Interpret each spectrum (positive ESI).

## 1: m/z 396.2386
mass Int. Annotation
70.065 12 C4H8N+
86.097 24 C5H12N+
87.044 10 C4H7O2+
88.039 25 C3H6NO2+
89.060 14
98.097 51 C6H12N+
105.070 9 C8H9+
116.071 8 C5H10NO2+
116.107 41 C6H14NO+
132.102 9 C6H14NO2+
144.102 100 C7H14NO2+
159.117 12 C12H15+
236.140 47 C14H20O3+•
280.165 9
282.170 12 C15H24NO4+
310.164 34 C16H24NO5+ loss of C5H10O
328.176 11 C16H26NO6+ loss of C5H8
332.222 14 C20H30NO3+ loss of CH2O2 + H2O
350.233 46 C20H32NO4+ loss of CH2O2
378.229 18 C21H32NO5+ loss of H2O
391.098 9
396.241 98 C21H34NO6+ precursor
-> C21H34NO6+; most likely C21H33NO6 as [M+H]+. No structure assigned. Observed at 3.1 min.
Candidates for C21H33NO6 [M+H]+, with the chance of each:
  C=C1CC(O)C2C(CNC(C(=O)O)C(C)CC)C(=O)OC2C2C1CC(O)C2C (in silico) 10%
  something else 90%

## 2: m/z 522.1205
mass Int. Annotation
163.050 24 C8H7N2O2+
191.081 100 C10H11N2O2+
192.085 4
271.038 2
442.164 63 C22H25ClN5O3+ loss of SO3
443.167 6
522.120 2 C22H25ClN5O6S+ precursor
-> C22H25ClN5O6S+; most likely C22H24ClN5O6S as [M+H]+. No structure assigned. Observed at 3.2 min.
Candidates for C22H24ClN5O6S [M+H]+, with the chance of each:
  O=c1[nH]c2cccc(OS(=O)(=O)O)c2n1CCCN1CCC(n2c(=O)[nH]c3cc(Cl)ccc32)CC1 (in silico) 7%
  O=c1[nH]c2cc(OS(=O)(=O)O)ccc2n1CCCN1CCC(n2c(=O)[nH]c3cc(Cl)ccc32)CC1 (in silico) 7%
  something else 86%

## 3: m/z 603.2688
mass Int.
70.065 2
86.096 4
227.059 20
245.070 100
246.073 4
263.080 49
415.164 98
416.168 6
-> No confident match or formula. Observed at 3.2 min.

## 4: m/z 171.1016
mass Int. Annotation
55.018 8 C3H3O+
55.055 99 C4H7+
56.965 3
67.055 17 C5H7+
69.034 9 C4H5O+
69.070 17 C5H9+
72.045 5
79.054 19 C6H7+ loss of C3H8O3
81.070 21 C6H9+ loss of C3H6O3
83.049 8 C5H7O+ loss of C4H8O2
83.086 62 C6H11+ loss of C3H4O3
88.953 6
89.071 6
93.070 11 C7H9+ loss of C2H6O3
97.101 100 C7H13+ loss of C2H2O3
98.096 4
107.085 23 C8H11+ loss of CH2O2 + H2O
111.080 8 C7H11O+ loss of C2H4O2
125.096 28 C8H13O+ loss of CH2O2
126.091 3
148.019 4
163.059 5
-> Ion formula C9H15O3+; adduct and structure open. Observed at 3.2 min.

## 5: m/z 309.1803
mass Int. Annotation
55.055 9 C4H7+
57.070 2
69.070 5 C5H9+
72.081 12 C4H10N+
74.024 7 C2H4NO2+
83.049 3 C5H7O+
83.086 15 C6H11+
86.096 17 C5H12N+
96.044 70 C5H6NO+
112.076 5 C6H10NO+
116.071 2
118.086 6 C5H12NO2+
126.091 43 C7H12NO+
130.086 11 C6H12NO2+
132.102 8 C6H14NO2+
138.091 2
166.086 14 C9H12NO2+
168.138 4 C10H18NO+
245.069 4
263.175 4 C15H23N2O2+ loss of CH2O2
291.170 16 C16H23N2O3+ loss of H2O
309.181 100 C16H25N2O4+ precursor
-> Ion formula C16H25N2O4+; adduct and structure open. Observed at 3.2 min.

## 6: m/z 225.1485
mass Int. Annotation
69.034 14 C4H5O+
69.070 39 C5H9+
81.070 10 C6H9+
93.070 9 C7H9+
95.049 12 C6H7O+
95.085 11 C7H11+
97.065 41 C6H9O+
105.070 8 C8H9+
107.085 21 C8H11+
109.065 11 C7H9O+
111.080 100 C7H11O+
115.075 32 C6H11O2+
119.086 8 C9H11+
121.101 16
123.080 12 C8H11O+
123.117 12 C9H15+
147.117 24 C11H15+ loss of C2H6O3
149.096 7 C10H13O+ loss of C3H8O2
161.133 6 C12H17+ loss of CH2O2 + H2O
165.127 66 C11H17O+ loss of C2H4O2
207.138 11 C13H19O2+ loss of H2O
225.148 94 C13H21O3+ precursor
-> Ion formula C13H21O3+; adduct and structure open. Observed at 3.2 min.

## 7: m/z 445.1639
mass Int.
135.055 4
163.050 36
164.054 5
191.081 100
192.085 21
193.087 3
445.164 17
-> Unassigned. Observed at 3.3 min.

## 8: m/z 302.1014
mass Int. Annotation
107.049 54 C7H7O+
108.044 3
121.065 2
136.039 100 C7H6NO2+
137.043 3
154.050 34 C7H8NO3+
257.128 11
284.091 2
-> C16H16NO5+; most likely C16H15NO5 as [M+H]+. No structure assigned. Likely class: Benzene and substituted derivatives. Observed at 3.3 min.

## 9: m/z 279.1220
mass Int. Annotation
100.076 5
101.060 4
120.081 9
124.076 4
133.065 5 C9H9O+
159.080 4 C11H11O+
177.055 20 C10H9O3+
179.154 4
187.039 5
187.075 5 C12H11O2+ loss of C3H8O3
191.070 7 C11H11O3+ loss of C4H8O2
191.106 3
201.091 7 C13H13O2+ loss of C2H6O3
205.086 5 C12H13O3+ loss of C3H6O2
219.066 7 C12H11O4+ loss of C3H8O
219.102 100 C13H15O3+ loss of C2H4O2
220.105 6
229.086 13 C14H13O3+ loss of CH6O2
233.117 12 C14H17O3+ loss of CH2O2
237.112 10 C13H17O4+ loss of C2H2O
261.111 18 C15H17O4+ loss of H2O
279.122 19 C15H19O5+ precursor
-> C15H19O5+; most likely C15H18O5 as [M+H]+. No structure assigned. Observed at 3.3 min.

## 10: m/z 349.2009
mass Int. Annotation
93.070 5 C7H9+
95.085 6 C7H11+
107.049 5 C7H7O+
119.085 9 C9H11+
131.085 8 C10H11+
136.062 10
157.101 6 C12H13+
159.117 9 C12H15+
199.148 11 C15H19+
217.159 6 C15H21O+
249.091 7
249.164 6 C19H21+
267.101 17
267.174 9 C19H23O+ loss of CH6O4
268.104 6
277.158 5 C20H21O+ loss of H8O4
295.096 48
295.169 18 C20H23O2+ loss of 3 H2O
296.099 20
331.190 100 C20H27O4+ loss of H2O
331.225 7
332.193 7
-> C20H29O5+; most likely C20H28O5 as [M+H]+. No structure assigned. Observed at 3.4 min.

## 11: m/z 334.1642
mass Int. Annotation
69.070 13 C5H9+
70.065 11 C4H8N+
81.034 10 C5H5O+
81.070 9 C6H9+
83.049 25 C5H7O+
84.081 8 C5H10N+
86.096 15 C5H12N+
95.085 9 C7H11+
120.081 8 C8H10N+
130.065 21 C9H8N+
137.060 12 C8H9O2+
150.055 10 C8H8NO2+
181.050 11 C9H9O4+
186.092 9 C12H12NO+
207.101 10 C12H15O3+
210.112 11 C11H16NO3+
246.112 25 C14H16NO3+ loss of C4H8O2
256.133 8 C16H18NO2+ loss of C2H6O3
271.180 15
315.167 15
316.156 23 C18H22NO4+ loss of H2O
334.165 100 C18H24NO5+ precursor
-> C18H24NO5+; most likely C18H23NO5 as [M+H]+. No structure assigned. Observed at 3.4 min.

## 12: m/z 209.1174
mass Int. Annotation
56.965 24
67.055 37 C5H7+
81.070 39 C6H9+
83.049 60 C5H7O+
84.960 34
93.070 43 C7H9+
95.086 32 C7H11+
107.086 36 C8H11+
111.044 100 C6H7O2+ loss of C6H10O
111.080 39 C7H11O+ loss of C5H6O2
121.101 30
133.101 27 C10H13+ loss of C2H4O3
135.117 31 C10H15+ loss of C2H2O3
145.101 29 C11H13+ loss of CH2O2 + H2O
149.096 22 C10H13O+ loss of C2H4O2
153.128 36 C10H17O+ loss of C2O2
163.112 48 C11H15O+ loss of CH2O2
181.122 21 C11H17O2+ loss of CO
183.073 40
184.969 24
191.070 46
191.106 29 C12H15O2+ loss of H2O
-> Ion formula C12H17O3+; adduct and structure open. May be an in-source fragment. Observed at 3.5 min.

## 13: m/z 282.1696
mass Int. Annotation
67.055 28 C5H7+
69.070 8 C5H9+
74.024 18 C2H4NO2+
79.054 11 C6H7+
84.081 100 C5H10N+
89.060 14
95.049 27 C6H7O+
97.101 9 C7H13+
107.086 12 C8H11+
113.060 83 C6H9O2+
124.112 9 C8H14N+
125.096 13 C8H13O+
130.086 50 C6H12NO2+
153.091 10 C9H13O2+
170.118 13 C9H16NO2+
236.165 13 C14H22NO2+ loss of CH2O2
241.075 22
254.175 29 C14H24NO3+ loss of CO
259.085 52
264.159 15 C15H22NO3+ loss of H2O
277.096 19
282.172 16 C15H24NO4+ precursor
-> Ion formula C15H24NO4+; adduct and structure open. Observed at 3.6 min.

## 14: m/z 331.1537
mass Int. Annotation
91.054 10 C7H7+
107.049 16 C7H7O+
119.049 10 C8H7O+
137.060 49 C8H9O2+
149.060 16 C9H9O2+
151.075 100 C9H11O2+
157.065 11 C11H9O+
161.060 7 C10H9O2+
163.075 24 C10H11O2+
189.091 30 C12H13O2+
195.080 14 C14H11O+
221.096 9 C16H13O+
223.076 9
227.107 34 C15H15O2+
249.091 14 C17H13O2+ loss of C2H10O3
253.086 10 C16H13O3+ loss of C3H10O2
253.122 15 C17H17O2+ loss of C2H6O3
255.101 31 C16H15O3+ loss of C3H8O2
277.085 21
285.112 17 C17H17O4+ loss of C2H6O
287.127 30 C17H19O4+ loss of C2H4O
295.096 27
-> C19H23O5+; most likely C19H22O5 as [M+H]+. No structure assigned. Observed at 3.6 min.

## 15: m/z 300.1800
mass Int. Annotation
67.055 19 C5H7+
70.065 16 C4H8N+
74.024 21 C2H4NO2+
81.070 18 C6H9+
83.086 17 C6H11+
84.081 100 C5H10N+
86.096 33 C5H12N+
89.060 33 C4H9O2+
95.049 19 C6H7O+
97.101 38 C7H13+
107.049 41 C7H7O+
107.085 20 C8H11+
113.060 71 C6H9O2+
125.096 43 C8H13O+
130.086 69 C6H12NO2+
133.065 21 C9H9O+
133.086 21 C6H13O3+
189.112 20 C9H17O4+
254.175 83 C14H24NO3+ loss of CH2O2
259.085 36
264.159 19 C15H22NO3+ loss of 2 H2O
282.170 51 C15H24NO4+ loss of H2O
-> Ion formula C15H26NO5+; adduct and structure open. Observed at 3.6 min.

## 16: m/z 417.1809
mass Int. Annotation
86.097 2
89.060 3
107.049 100 C7H7O+
108.052 3
130.065 38 C9H8N+
146.060 7 C9H8NO+
188.071 56 C11H10NO2+
189.074 3
200.070 2
205.097 5 C11H13N2O2+
234.091 8 C16H12NO+
236.107 44 C16H14NO+
237.111 3
248.107 3
252.102 3
294.112 71 C18H16NO3+
295.115 7
311.138 11 C18H19N2O3+
400.155 14 C25H22NO4+ loss of NH3
-> C25H25N2O4+; most likely C25H24N2O4 as [M+H]+. No structure assigned. Observed at 3.6 min.

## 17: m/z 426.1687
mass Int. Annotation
147.055 32 C8H7N2O+ (piece *Cn1c(=O)[nH]c2ccccc21)
175.087 100 C10H11N2O+ (piece *CCCn1c(=O)[nH]c2ccccc21)
176.090 4
426.169 47 C22H25ClN5O2+ precursor
-> C22H24ClN5O2, seen as [M+H]+. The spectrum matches Domperidone, O=c1[nH]c2ccccc2n1CCCN1CCC(n2c(=O)[nH]c3cc(Cl)ccc32)CC1 (MSI level 2). Compound class: Benzimidazoles. Observed at 3.7 min.

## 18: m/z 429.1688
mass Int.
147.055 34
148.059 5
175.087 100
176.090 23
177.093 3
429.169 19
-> Unknown. Observed at 3.7 min.

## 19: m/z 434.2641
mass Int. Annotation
55.055 7 C4H7+
83.086 12 C6H11+
86.096 61 C5H12N+
108.081 18 C7H10N+
112.112 8 C7H14N+
126.091 12 C7H12NO+
134.096 5 C9H12N+
150.091 11 C9H12NO+
162.091 5 C10H12NO+
168.102 50 C9H14NO2+
180.102 12 C10H14NO2+
194.105 39 C10H14N2O2+•
263.175 45 C15H23N2O2+
264.179 4
275.175 6 C16H23N2O2+
291.170 31 C16H23N2O3+
303.169 8 C17H23N2O3+
309.180 42 C16H25N2O4+
321.181 22 C17H25N2O4+
388.259 10 C22H34N3O3+ loss of CH2O2
416.254 4 C23H34N3O4+ loss of H2O
434.265 100 C23H36N3O5+ precursor
-> Ion formula C23H36N3O5+; adduct and structure open. Observed at 3.7 min.

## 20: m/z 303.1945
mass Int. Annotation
81.070 17 C6H9+
93.070 17 C7H9+
95.086 22 C7H11+
105.070 22 C8H9+
107.086 30 C8H11+
109.101 16 C8H13+
119.086 23 C9H11+
121.101 13
131.086 26 C10H11+
133.101 14 C10H13+
145.101 21 C11H13+
157.101 23 C12H13+
183.117 29 C14H15+
197.132 15 C15H17+
203.107 18 C13H15O2+
211.148 38 C16H19+ loss of C3H8O3
229.122 32 C15H17O2+ loss of C4H10O
239.179 100 C18H23+ loss of CH2O2 + H2O
241.195 22 C18H25+ loss of CH2O3
257.190 22 C18H25O+ loss of CH2O2
285.184 85 C19H25O2+ loss of H2O
287.007 22
-> Ion formula C19H27O3+; adduct and structure open. Observed at 3.7 min.

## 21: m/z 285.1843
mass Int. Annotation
81.070 21 C6H9+
93.070 23 C7H9+
95.086 28 C7H11+
105.070 19 C8H9+
107.086 39 C8H11+
109.101 20 C8H13+
119.085 14 C9H11+
121.101 15
131.086 29 C10H11+
133.101 15 C10H13+
145.101 29 C11H13+
157.101 17 C12H13+
159.117 17 C12H15+
183.117 35 C14H15+
191.107 14 C12H15O2+ loss of C7H10
197.132 22 C15H17+ loss of C4H8O2
211.148 28 C16H19+ loss of C3H6O2
229.122 32 C15H17O2+ loss of C4H8
239.179 100 C18H23+ loss of CH2O2
267.174 16 C19H23O+ loss of H2O
268.978 13
285.184 80 C19H25O2+ precursor
-> Ion formula C19H25O2+; adduct and structure open. Observed at 3.7 min.

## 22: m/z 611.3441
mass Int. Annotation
55.055 7 C4H7+
83.086 9 C6H11+
126.091 9 C7H12NO+
152.070 3
180.102 14 C10H14NO2+
194.081 8 C10H12NO3+
231.113 8 C13H15N2O2+
245.129 4 C14H17N2O2+
271.143 4
285.159 10 C17H21N2O2+
289.154 6 C16H21N2O3+
301.154 33 C17H21N2O3+
329.149 11 C18H21N2O4+
331.166 3
343.165 36 C19H23N2O4+
344.173 100 C19H24N2O4+•
345.177 9
468.249 83 C26H34N3O5+
469.253 11
593.333 43 C33H45N4O6+ loss of H2O
594.336 6
611.343 3 C33H47N4O7+ precursor
-> C33H47N4O7+; most likely C33H46N4O7 as [M+H]+. No structure assigned. Likely class: Tetrapyrroles and derivatives. Observed at 3.8 min.

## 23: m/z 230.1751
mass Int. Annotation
69.070 3
72.081 4
83.086 4
85.065 4
86.097 4
93.070 3
95.085 3
100.076 21
107.085 4 C8H11+
109.101 10 C8H13+
111.080 7 C7H11O+
119.086 9 C9H11+
121.101 31
135.117 7 C10H15+ loss of C2H9NO3
137.096 38 C9H13O+ loss of C3H11NO2
149.133 25 C11H17+ loss of CH7NO3
153.128 5 C10H17O+ loss of C2H7NO2
159.117 4 C12H15+ loss of H9NO3
177.127 41 C12H17O+ loss of 2 H2O + NH3
195.138 100 C12H19O2+ loss of H2O + NH3
196.141 6
213.148 10 C12H21O3+ loss of NH3
-> Ion formula C12H24NO3+; adduct and structure open. Observed at 3.9 min.

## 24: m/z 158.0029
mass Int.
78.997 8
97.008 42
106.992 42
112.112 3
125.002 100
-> Not annotated. Observed at 3.9 min.

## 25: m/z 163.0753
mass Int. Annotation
56.965 3
115.054 4 C9H7+ loss of CH4O2
117.070 72 C9H9+ loss of CH2O2
118.073 4
145.065 100 C10H9O+ loss of H2O
146.068 7
163.075 16 C10H11O2+ precursor
-> C10H11O2+; most likely C10H10O2 as [M+H]+. No structure assigned. Observed at 3.9 min.

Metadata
Organism or sample type: Homo sapiens
MS platform: Q Exactive
Study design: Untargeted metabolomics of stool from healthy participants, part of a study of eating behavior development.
Extract: ethanol-water (9:1)
Method: C18 RP-UHPLC, Q Exactive, positive mode
Material: stool
Clinical group: healthy
Data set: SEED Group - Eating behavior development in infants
